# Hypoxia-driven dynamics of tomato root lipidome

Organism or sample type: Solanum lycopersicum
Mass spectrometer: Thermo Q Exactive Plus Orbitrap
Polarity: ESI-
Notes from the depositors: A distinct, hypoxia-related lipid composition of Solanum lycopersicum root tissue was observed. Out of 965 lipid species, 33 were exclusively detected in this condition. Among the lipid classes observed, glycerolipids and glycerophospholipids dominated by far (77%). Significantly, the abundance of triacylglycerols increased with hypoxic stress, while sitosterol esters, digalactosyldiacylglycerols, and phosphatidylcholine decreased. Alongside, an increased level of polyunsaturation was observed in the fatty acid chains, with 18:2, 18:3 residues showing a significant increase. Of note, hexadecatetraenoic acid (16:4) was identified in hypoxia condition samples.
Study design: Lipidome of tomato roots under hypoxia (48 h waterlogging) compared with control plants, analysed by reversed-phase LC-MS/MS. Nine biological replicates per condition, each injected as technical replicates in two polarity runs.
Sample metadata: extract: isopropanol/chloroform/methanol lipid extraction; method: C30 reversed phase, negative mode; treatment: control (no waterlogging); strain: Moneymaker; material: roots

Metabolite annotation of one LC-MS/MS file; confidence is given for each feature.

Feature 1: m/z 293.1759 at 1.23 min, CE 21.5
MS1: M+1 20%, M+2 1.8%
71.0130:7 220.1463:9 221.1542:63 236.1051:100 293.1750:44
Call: Composition C17H25O4-; not identified further.
Fragment ions: m/z 71.0130 C3H3O2-; m/z 221.1542 C14H21O2- (C3H4O2 lost); m/z 236.1051 C13H16O4-•; m/z 293.1750 precursor

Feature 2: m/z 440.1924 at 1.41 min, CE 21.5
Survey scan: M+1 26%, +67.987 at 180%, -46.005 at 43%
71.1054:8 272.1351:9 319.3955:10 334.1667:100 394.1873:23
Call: Composition C21H30NO9-; not identified further.
Fragment ions: m/z 272.1351 C9H22NO8- (C12H8O lost); m/z 334.1667 C18H24NO5- (C3H6O4 lost); m/z 394.1873 C20H28NO7- (CH2O2 lost)

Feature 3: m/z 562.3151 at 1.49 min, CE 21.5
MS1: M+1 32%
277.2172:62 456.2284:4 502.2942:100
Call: LPC 18:3, C26H48NO7P, [M+HCOO]-; lysophosphatidylcholine by its class-specific fragments.
Fragment ions: m/z 277.2172 C18H29O2-; m/z 502.2942 C25H45NO7P- (C2H4O2 lost)

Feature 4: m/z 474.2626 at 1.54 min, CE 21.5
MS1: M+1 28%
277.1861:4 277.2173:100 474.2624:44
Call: Level 3: LPE 18:3 | C23H42NO7P | [M-H]-.
Fragment ions: m/z 277.2173 C18H29O2- (C5H12NO5P lost); m/z 474.2624 precursor

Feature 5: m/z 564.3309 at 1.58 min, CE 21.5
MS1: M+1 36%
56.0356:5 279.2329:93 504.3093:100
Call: Fragments are those of a lysophosphatidylcholine. Mass fits LPC 18:2, C26H50NO7P, as [M+HCOO]-.
Fragment ions: m/z 279.2329 C18H31O2-; m/z 504.3093 C25H47NO7P- (C2H4O2 lost)

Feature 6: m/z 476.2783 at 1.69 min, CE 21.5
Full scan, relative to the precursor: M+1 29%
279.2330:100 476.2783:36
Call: Level 3: LPE 18:2 | C23H44NO7P | [M-H]-.
Fragment ions: m/z 279.2330 C18H31O2- (C5H12NO5P lost); m/z 476.2783 precursor

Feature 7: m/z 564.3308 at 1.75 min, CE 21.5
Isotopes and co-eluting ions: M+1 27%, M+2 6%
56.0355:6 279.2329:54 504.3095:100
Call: [M+HCOO]- of LPC 18:2, C26H50NO7P (rule-based lipid annotation).
Fragment ions: m/z 279.2329 C18H31O2-; m/z 504.3095 C25H47NO7P- (C2H4O2 lost)

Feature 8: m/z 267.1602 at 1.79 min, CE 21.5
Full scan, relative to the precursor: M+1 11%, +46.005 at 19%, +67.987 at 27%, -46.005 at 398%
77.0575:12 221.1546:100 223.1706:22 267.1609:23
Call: Composition C15H23O4-; not identified further.
Fragment ions: m/z 221.1546 C14H21O2- (CH2O2 lost); m/z 223.1706 C14H23O2- (CO2 lost); m/z 267.1609 precursor

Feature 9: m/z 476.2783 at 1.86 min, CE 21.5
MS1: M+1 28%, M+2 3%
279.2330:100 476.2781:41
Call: Likely formula C23H44NO7P ([M-H]-, ion C23H43NO7P-). Likely class: Glycerophospholipids.
Fragment ions: m/z 279.2330 C18H31O2- (C5H12NO5P lost); m/z 476.2781 precursor

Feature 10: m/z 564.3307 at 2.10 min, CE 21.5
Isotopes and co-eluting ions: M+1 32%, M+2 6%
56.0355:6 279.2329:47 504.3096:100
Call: Fragments are those of a lysophosphatidylcholine. Mass fits LPC 18:2, C26H50NO7P, as [M+HCOO]-.
Fragment ions: m/z 279.2329 C18H31O2-; m/z 504.3096 C25H47NO7P- (C2H4O2 lost)

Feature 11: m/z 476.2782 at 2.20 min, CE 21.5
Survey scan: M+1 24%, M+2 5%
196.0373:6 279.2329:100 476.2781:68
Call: [M-H]- of LPE 18:2, C23H44NO7P (rule-based lipid annotation).
Fragment ions: m/z 196.0373 C5H11NO5P-; m/z 279.2329 C18H31O2- (C5H12NO5P lost); m/z 476.2781 precursor

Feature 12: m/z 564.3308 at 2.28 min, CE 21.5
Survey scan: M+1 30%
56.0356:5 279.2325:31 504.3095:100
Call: lysophosphatidylcholine; LPC 18:2; C26H50NO7P; [M+HCOO]-.
Fragment ions: m/z 279.2325 C18H31O2-; m/z 504.3095 C25H47NO7P- (C2H4O2 lost)

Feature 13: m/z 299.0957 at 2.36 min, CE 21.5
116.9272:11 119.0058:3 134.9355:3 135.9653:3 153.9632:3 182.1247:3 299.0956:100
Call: No annotation.

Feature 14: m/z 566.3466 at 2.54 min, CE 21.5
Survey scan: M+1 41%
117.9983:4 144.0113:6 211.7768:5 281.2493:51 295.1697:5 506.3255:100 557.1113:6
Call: Level 3: LPC 18:1 | C26H52NO7P | [M+HCOO]-.
Fragment ions: m/z 281.2493 C18H33O2-; m/z 506.3255 C25H49NO7P- (C2H4O2 lost)

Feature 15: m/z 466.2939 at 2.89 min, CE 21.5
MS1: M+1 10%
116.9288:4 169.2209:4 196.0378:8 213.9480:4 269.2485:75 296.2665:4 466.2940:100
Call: lysophosphatidylethanolamine; LPE 17:0; C22H46NO7P; [M-H]-.
Fragment ions: m/z 196.0378 C5H11NO5P-; m/z 269.2485 C17H33O2- (C5H12NO5P lost); m/z 466.2940 precursor

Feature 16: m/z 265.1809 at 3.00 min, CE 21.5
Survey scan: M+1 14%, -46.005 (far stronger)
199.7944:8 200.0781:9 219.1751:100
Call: Composition C16H25O3-; not identified further.
Fragment ions: m/z 219.1751 C15H23O- (CH2O2 lost)

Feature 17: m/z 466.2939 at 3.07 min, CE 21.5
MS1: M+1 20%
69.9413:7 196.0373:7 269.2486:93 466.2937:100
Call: [M-H]- of LPE 17:0, C22H46NO7P (rule-based lipid annotation).
Fragment ions: m/z 196.0373 C5H11NO5P-; m/z 269.2486 C17H33O2- (C5H12NO5P lost); m/z 466.2937 precursor

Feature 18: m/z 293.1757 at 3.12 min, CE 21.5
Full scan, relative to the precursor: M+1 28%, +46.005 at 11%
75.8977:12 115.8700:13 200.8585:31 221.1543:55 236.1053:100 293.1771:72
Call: Composition C17H25O4-; not identified further.
Fragment ions: m/z 221.1543 C14H21O2- (C3H4O2 lost); m/z 236.1053 C13H16O4-•; m/z 293.1771 precursor

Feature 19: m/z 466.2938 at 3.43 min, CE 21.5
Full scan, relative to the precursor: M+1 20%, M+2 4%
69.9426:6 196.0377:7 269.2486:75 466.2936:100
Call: Level 3: LPE 17:0 | C22H46NO7P | [M-H]-.
Fragment ions: m/z 196.0377 C5H11NO5P-; m/z 269.2486 C17H33O2- (C5H12NO5P lost); m/z 466.2936 precursor

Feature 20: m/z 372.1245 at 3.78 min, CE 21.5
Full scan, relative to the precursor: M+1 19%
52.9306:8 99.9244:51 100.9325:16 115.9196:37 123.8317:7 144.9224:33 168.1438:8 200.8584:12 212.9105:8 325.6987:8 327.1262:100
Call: No annotation.

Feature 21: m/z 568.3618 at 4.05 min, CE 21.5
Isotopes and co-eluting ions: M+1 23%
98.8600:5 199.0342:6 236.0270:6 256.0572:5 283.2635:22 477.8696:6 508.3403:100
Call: Level 3: LPC 18:0 | C26H54NO7P | [M+HCOO]-. The spectrum gives chain length, not branching or attachment site.
Fragment ions: m/z 283.2635 C18H35O2-; m/z 508.3403 C25H51NO7P- (C2H4O2 lost)

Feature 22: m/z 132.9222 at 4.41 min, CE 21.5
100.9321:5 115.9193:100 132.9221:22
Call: Unknown.
